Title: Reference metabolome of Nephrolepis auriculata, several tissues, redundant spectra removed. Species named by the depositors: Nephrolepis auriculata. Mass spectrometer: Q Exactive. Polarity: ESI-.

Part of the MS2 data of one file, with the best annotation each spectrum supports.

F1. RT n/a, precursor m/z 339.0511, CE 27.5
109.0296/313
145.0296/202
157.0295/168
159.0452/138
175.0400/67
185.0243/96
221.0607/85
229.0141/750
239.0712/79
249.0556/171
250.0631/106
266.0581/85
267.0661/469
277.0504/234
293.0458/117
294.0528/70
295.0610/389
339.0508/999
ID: Ion formula C18H11O7-; adduct and structure open.
Annotated peaks: 109.0296: C6H5O2-; 145.0296: C9H5O2-; 159.0452: C10H7O2-; 175.0400: C10H7O3-; 221.0607: C15H9O2-; 239.0712: C15H11O3- (loss of C3O4); 249.0556: C16H9O3- (loss of C2H2O4); 293.0458: C17H9O5- (loss of CH2O2); 339.0508: C18H11O7- (precursor)

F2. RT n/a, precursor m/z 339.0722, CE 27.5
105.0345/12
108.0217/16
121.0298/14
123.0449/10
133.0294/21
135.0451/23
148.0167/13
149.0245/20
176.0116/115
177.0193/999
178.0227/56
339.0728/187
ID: Neutral formula C15H16O9 ([M-H]-); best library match Esculin, SMILES O=c1ccc2cc(OC3OC(CO)C(O)C(O)C3O)c(O)cc2o1. Alternative with the same formula: Daphnetin-8-glucoside (O=c1ccc2ccc(O)c(OC3OC(CO)C(O)C(O)C3O)c2o1).
Annotated peaks: 105.0345: C7H5O-; 133.0294: C8H5O2-; 177.0193: C9H5O4-; 339.0728: C15H15O9- (precursor)

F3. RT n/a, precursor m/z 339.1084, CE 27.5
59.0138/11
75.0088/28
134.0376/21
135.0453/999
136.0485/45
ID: Likely formula C16H20O8 ([M-H]-, ion C16H19O8-).
Annotated peaks: 135.0453: C8H7O2-

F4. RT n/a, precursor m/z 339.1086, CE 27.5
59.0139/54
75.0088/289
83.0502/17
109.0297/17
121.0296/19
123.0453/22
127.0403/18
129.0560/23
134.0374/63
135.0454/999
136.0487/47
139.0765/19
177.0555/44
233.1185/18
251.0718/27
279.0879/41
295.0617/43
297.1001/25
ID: Likely formula C16H20O8 ([M-H]-, ion C16H19O8-).
Annotated peaks: 59.0139: C2H3O2-; 75.0088: C2H3O3-; 135.0454: C8H7O2-; 177.0555: C10H9O3-; 279.0879: C14H15O6- (loss of C2H4O2)

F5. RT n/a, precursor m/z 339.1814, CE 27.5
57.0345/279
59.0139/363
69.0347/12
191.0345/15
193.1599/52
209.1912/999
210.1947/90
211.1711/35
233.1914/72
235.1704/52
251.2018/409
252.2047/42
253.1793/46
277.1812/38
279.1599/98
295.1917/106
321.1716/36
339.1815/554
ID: Ion formula C18H27O6-; adduct and structure open.
Annotated peaks: 57.0345: C3H5O-; 59.0139: C2H3O2-; 193.1599: C13H21O-; 209.1912: C14H25O-; 233.1914: C16H25O-; 235.1704: C15H23O2-; 251.2018: C16H27O2- (loss of C2O4); 295.1917: C17H27O4- (loss of CO2); 339.1815: C18H27O6- (precursor)

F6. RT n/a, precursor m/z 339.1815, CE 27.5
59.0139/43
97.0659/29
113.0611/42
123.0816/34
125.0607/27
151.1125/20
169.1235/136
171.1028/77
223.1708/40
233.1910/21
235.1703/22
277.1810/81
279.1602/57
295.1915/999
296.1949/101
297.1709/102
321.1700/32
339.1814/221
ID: Ion formula C18H27O6-; adduct and structure open.
Annotated peaks: 59.0139: C2H3O2-; 113.0611: C6H9O2-; 169.1235: C10H17O2-; 171.1028: C9H15O3-; 223.1708: C14H23O2-; 277.1810: C17H25O3- (loss of CH2O3); 279.1602: C16H23O4- (loss of C2H4O2); 295.1915: C17H27O4- (loss of CO2); 297.1709: C16H25O5- (loss of C2H2O); 339.1814: C18H27O6- (precursor)

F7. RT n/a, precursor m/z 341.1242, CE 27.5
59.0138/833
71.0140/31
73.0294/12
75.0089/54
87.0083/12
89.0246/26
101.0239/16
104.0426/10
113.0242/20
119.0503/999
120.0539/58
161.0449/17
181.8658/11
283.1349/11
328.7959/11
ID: Likely formula C16H22O8 ([M-H]-, ion C16H21O8-).
Annotated peaks: 59.0138: C2H3O2-; 75.0089: C2H3O3-; 119.0503: C8H7O-

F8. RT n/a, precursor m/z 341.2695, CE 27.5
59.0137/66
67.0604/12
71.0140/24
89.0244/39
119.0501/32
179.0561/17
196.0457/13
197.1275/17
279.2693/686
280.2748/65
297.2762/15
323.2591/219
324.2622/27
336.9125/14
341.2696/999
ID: Likely formula C20H38O4 ([M-H]-, ion C20H37O4-).
Annotated peaks: 59.0137: C2H3O2-; 89.0244: C3H5O3-; 119.0501: C8H7O-; 279.2693: C19H35O- (loss of CH2O3); 341.2696: C20H37O4- (precursor)
Ranked candidates for C20H38O4 [M-H]-: Eicosanedioic acid, O=C(O)CCCCCCCCCCCCCCCCCCC(=O)O, p=0.29; 2,6,10,14-tetramethylhexadecanedioic acid, CC(CCCC(C)CCCC(C)C(=O)O)CCCC(C)CC(=O)O, p=0.08; not listed, p=0.63

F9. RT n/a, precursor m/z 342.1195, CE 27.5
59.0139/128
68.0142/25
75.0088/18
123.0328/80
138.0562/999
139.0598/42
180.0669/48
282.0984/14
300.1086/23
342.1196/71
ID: Likely formula C15H21NO8 ([M-H]-, ion C15H20NO8-).
Annotated peaks: 59.0139: C2H3O2-; 138.0562: C7H8NO2-; 180.0669: C9H10NO3-; 342.1196: C15H20NO8- (precursor)

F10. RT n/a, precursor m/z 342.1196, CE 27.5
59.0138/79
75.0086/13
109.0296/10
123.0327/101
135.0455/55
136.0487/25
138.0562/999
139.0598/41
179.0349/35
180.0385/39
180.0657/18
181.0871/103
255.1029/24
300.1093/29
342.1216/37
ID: Ion formula C15H20NO8-; adduct and structure open.
Annotated peaks: 59.0138: C2H3O2-; 123.0327: C6H5NO2-•; 135.0455: C8H7O2-; 138.0562: C7H8NO2-; 181.0871: C10H13O3-; 342.1216: C15H20NO8- (precursor)

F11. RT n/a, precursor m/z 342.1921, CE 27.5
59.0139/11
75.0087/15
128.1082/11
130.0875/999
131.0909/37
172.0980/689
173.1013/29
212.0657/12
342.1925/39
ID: Likely formula C17H29NO6 ([M-H]-, ion C17H28NO6-).
Annotated peaks: 130.0875: C6H12NO2-; 172.0980: C8H14NO3-; 342.1925: C17H28NO6- (precursor)

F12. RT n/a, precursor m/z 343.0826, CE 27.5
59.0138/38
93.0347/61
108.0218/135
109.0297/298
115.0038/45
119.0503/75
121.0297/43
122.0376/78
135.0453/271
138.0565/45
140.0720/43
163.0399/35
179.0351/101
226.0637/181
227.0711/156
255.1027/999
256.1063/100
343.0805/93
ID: Likely formula C18H16O7 ([M-H]-, ion C18H15O7-).
Annotated peaks: 93.0347: C6H5O-; 108.0218: C6H4O2-•; 109.0297: C6H5O2-; 115.0038: C4H3O4-; 119.0503: C8H7O-; 121.0297: C7H5O2-; 135.0453: C8H7O2-; 179.0351: C9H7O4-; 226.0637: C14H10O3-•; 227.0711: C14H11O3-; 255.1027: C16H15O3- (loss of C2O4); 343.0805: C18H15O7- (precursor)

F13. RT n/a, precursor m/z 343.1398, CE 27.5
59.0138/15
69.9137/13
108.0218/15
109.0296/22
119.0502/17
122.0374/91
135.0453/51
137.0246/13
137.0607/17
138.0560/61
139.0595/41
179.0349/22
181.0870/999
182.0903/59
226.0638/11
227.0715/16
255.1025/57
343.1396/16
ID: Likely formula C16H24O8 ([M-H]-, ion C16H23O8-).
Annotated peaks: 135.0453: C8H7O2-; 181.0870: C10H13O3-; 343.1396: C16H23O8- (precursor)
Ranked candidates for C16H24O8 [M-H]-: CC(O)CCc1ccc(OC2OC(CO)C(O)C(O)C2O)c(O)c1 (in silico), p=0.09; CC(O)CCc1ccc(O)c(OC2OC(CO)C(O)C(O)C2O)c1 (in silico), p=0.08; not listed, p=0.83

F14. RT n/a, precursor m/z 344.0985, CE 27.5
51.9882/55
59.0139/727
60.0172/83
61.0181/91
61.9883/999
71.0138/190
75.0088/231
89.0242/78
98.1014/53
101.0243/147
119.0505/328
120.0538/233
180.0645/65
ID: Precursor ion composition C14H18NO9-; no structure assigned.
Annotated peaks: 59.0139: C2H3O2-; 71.0138: C3H3O2-; 75.0088: C2H3O3-; 89.0242: C3H5O3-; 101.0243: C4H5O3-; 119.0505: C8H7O-

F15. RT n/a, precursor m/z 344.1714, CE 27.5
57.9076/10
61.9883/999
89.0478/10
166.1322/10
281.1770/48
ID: Ion formula C16H26NO7-; adduct and structure open.

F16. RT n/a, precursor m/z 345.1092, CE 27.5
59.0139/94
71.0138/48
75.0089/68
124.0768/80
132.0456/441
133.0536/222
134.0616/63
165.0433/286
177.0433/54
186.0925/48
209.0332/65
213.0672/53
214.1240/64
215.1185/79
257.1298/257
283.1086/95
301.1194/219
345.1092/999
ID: Likely formula C17H18N2O6 ([M-H]-, ion C17H17N2O6-).
Annotated peaks: 59.0139: C2H3O2-; 71.0138: C3H3O2-; 75.0089: C2H3O3-; 124.0768: C7H10NO-; 132.0456: C8H6NO-; 133.0536: C8H7NO-•; 134.0616: C8H8NO-; 165.0433: C8H7NO3-•; 177.0433: C9H7NO3-•; 186.0925: C12H12NO-; 209.0332: C9H7NO5-•; 213.0672: C12H9N2O2-; 214.1240: C14H16NO-; 257.1298: C15H17N2O2- (loss of C2O4); 301.1194: C16H17N2O4- (loss of CO2); 345.1092: C17H17N2O6- (precursor)

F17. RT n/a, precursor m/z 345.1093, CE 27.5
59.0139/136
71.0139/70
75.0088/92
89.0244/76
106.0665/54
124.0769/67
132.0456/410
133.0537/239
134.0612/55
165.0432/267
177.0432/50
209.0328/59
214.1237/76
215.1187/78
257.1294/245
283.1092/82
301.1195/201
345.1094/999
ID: Likely formula C17H18N2O6 ([M-H]-, ion C17H17N2O6-).
Annotated peaks: 59.0139: C2H3O2-; 71.0139: C3H3O2-; 75.0088: C2H3O3-; 89.0244: C3H5O3-; 106.0665: C7H8N-; 124.0769: C7H10NO-; 132.0456: C8H6NO-; 133.0537: C8H7NO-•; 134.0612: C8H8NO-; 165.0432: C8H7NO3-•; 177.0432: C9H7NO3-•; 209.0328: C9H7NO5-•; 214.1237: C14H16NO-; 215.1187: C13H15N2O-; 257.1294: C15H17N2O2- (loss of C2O4); 283.1092: C16H15N2O3- (loss of CH2O3); 301.1195: C16H17N2O4- (loss of CO2); 345.1094: C17H17N2O6- (precursor)

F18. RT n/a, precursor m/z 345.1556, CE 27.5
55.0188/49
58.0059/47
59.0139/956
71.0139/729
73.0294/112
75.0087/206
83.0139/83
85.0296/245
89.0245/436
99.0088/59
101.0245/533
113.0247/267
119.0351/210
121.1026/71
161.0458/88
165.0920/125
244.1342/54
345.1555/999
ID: Likely formula C16H26O8 ([M-H]-, ion C16H25O8-).
Annotated peaks: 55.0188: C3H3O-; 59.0139: C2H3O2-; 71.0139: C3H3O2-; 73.0294: C3H5O2-; 75.0087: C2H3O3-; 83.0139: C4H3O2-; 85.0296: C4H5O2-; 89.0245: C3H5O3-; 99.0088: C4H3O3-; 101.0245: C4H5O3-; 113.0247: C5H5O3-; 119.0351: C4H7O4-; 121.1026: C9H13-; 161.0458: C6H9O5-; 165.0920: C10H13O2-; 345.1555: C16H25O8- (precursor)

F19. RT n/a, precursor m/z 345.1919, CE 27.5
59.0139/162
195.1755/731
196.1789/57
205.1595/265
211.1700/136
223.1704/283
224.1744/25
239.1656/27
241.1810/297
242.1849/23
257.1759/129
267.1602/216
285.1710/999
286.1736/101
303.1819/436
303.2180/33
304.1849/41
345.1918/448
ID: Ion formula C17H29O7-; adduct and structure open.
Annotated peaks: 59.0139: C2H3O2-; 195.1755: C13H23O-; 205.1595: C14H21O-; 211.1700: C13H23O2-; 223.1704: C14H23O2-; 241.1810: C14H25O3-; 257.1759: C14H25O4- (loss of C3H4O3); 267.1602: C15H23O4- (loss of C2H6O3); 285.1710: C15H25O5- (loss of C2H4O2); 303.1819: C15H27O6- (loss of C2H2O); 345.1918: C17H29O7- (precursor)

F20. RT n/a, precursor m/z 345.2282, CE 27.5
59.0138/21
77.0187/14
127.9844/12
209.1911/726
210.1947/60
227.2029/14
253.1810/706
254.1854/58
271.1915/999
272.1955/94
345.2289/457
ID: Ion formula C18H33O6-; adduct and structure open. Class: Hydroxy acids and derivatives.
Annotated peaks: 209.1911: C14H25O-; 253.1810: C15H25O3- (loss of C3H8O3); 271.1915: C15H27O4- (loss of C3H6O2); 345.2289: C18H33O6- (precursor)

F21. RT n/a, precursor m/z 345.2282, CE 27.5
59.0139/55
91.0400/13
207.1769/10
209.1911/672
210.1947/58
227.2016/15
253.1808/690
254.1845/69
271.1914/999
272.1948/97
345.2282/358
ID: Ion formula C18H33O6-; adduct and structure open. Class: Hydroxy acids and derivatives.
Annotated peaks: 59.0139: C2H3O2-; 209.1911: C14H25O-; 253.1808: C15H25O3- (loss of C3H8O3); 271.1914: C15H27O4- (loss of C3H6O2); 345.2282: C18H33O6- (precursor)

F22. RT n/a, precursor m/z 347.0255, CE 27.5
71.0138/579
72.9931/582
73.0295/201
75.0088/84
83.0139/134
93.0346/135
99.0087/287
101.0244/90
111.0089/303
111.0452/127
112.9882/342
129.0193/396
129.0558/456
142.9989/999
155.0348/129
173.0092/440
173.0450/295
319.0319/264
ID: Ion formula C12H11O12-; adduct and structure open.
Annotated peaks: 71.0138: C3H3O2-; 72.9931: C2HO3-; 73.0295: C3H5O2-; 75.0088: C2H3O3-; 83.0139: C4H3O2-; 93.0346: C6H5O-; 99.0087: C4H3O3-; 101.0244: C4H5O3-; 111.0089: C5H3O3-; 111.0452: C6H7O2-; 112.9882: C4HO4-; 129.0193: C5H5O4-; 142.9989: C5H3O5-; 155.0348: C7H7O4-; 173.0092: C6H5O6-; 319.0319: C11H11O11- (loss of CO)

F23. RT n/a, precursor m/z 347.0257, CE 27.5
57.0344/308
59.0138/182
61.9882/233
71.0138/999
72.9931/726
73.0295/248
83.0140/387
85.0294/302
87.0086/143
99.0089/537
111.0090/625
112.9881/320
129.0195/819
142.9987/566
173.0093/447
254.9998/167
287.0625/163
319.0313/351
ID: Ion formula C12H11O12-; adduct and structure open.
Annotated peaks: 57.0344: C3H5O-; 59.0138: C2H3O2-; 71.0138: C3H3O2-; 72.9931: C2HO3-; 73.0295: C3H5O2-; 83.0140: C4H3O2-; 85.0294: C4H5O2-; 87.0086: C3H3O3-; 99.0089: C4H3O3-; 111.0090: C5H3O3-; 112.9881: C4HO4-; 129.0195: C5H5O4-; 142.9987: C5H3O5-; 173.0093: C6H5O6-; 254.9998: C6H7O11- (loss of C6H4O); 319.0313: C11H11O11- (loss of CO)

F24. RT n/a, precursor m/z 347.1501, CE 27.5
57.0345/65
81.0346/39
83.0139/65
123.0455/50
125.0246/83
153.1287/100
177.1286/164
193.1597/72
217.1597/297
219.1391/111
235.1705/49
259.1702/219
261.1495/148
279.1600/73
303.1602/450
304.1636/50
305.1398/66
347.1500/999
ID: Likely formula C19H24O6 ([M-H]-, ion C19H23O6-).
Annotated peaks: 57.0345: C3H5O-; 81.0346: C5H5O-; 83.0139: C4H3O2-; 123.0455: C7H7O2-; 125.0246: C6H5O3-; 153.1287: C10H17O-; 177.1286: C12H17O-; 217.1597: C15H21O-; 219.1391: C14H19O2-; 259.1702: C17H23O2- (loss of C2O4); 261.1495: C16H21O3- (loss of C3H2O3); 303.1602: C18H23O4- (loss of CO2); 305.1398: C17H21O5- (loss of C2H2O); 347.1500: C19H23O6- (precursor)

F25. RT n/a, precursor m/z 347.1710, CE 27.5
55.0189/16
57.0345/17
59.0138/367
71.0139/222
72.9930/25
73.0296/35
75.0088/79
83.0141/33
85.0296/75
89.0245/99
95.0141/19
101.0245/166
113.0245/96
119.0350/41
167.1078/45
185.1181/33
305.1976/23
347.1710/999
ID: Likely formula C16H28O8 ([M-H]-, ion C16H27O8-).
Annotated peaks: 55.0189: C3H3O-; 57.0345: C3H5O-; 59.0138: C2H3O2-; 71.0139: C3H3O2-; 72.9930: C2HO3-; 73.0296: C3H5O2-; 75.0088: C2H3O3-; 83.0141: C4H3O2-; 85.0296: C4H5O2-; 89.0245: C3H5O3-; 95.0141: C5H3O2-; 101.0245: C4H5O3-; 113.0245: C5H5O3-; 119.0350: C4H7O4-; 167.1078: C10H15O2-; 185.1181: C10H17O3-; 347.1710: C16H27O8- (precursor)

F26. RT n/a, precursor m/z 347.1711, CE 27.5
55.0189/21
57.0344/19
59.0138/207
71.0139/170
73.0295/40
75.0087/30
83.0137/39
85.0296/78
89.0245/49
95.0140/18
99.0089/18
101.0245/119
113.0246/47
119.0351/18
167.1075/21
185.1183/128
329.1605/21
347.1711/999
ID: Likely formula C16H28O8 ([M-H]-, ion C16H27O8-).
Annotated peaks: 55.0189: C3H3O-; 57.0344: C3H5O-; 59.0138: C2H3O2-; 71.0139: C3H3O2-; 73.0295: C3H5O2-; 75.0087: C2H3O3-; 83.0137: C4H3O2-; 85.0296: C4H5O2-; 89.0245: C3H5O3-; 95.0140: C5H3O2-; 99.0089: C4H3O3-; 101.0245: C4H5O3-; 113.0246: C5H5O3-; 119.0351: C4H7O4-; 167.1075: C10H15O2-; 185.1183: C10H17O3-; 347.1711: C16H27O8- (precursor)

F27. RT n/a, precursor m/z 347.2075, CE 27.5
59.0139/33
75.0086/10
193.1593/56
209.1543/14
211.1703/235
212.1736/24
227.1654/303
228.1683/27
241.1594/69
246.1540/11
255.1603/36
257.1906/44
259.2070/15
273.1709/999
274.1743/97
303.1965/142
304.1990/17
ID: Ion formula C17H31O7-; adduct and structure open.
Annotated peaks: 211.1703: C13H23O2-; 227.1654: C13H23O3-; 273.1709: C14H25O5- (loss of C3H6O2)

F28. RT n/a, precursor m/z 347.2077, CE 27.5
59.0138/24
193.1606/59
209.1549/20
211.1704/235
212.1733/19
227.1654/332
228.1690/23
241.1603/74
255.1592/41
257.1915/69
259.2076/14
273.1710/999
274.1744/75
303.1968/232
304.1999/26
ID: Ion formula C17H31O7-; adduct and structure open.
Annotated peaks: 193.1606: C13H21O-; 211.1704: C13H23O2-; 227.1654: C13H23O3-; 273.1710: C14H25O5- (loss of C3H6O2)

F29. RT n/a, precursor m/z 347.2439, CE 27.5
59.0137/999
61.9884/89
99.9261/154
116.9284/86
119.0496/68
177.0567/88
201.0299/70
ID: Ion formula C18H35O6-; adduct and structure open.
Annotated peaks: 59.0137: C2H3O2-
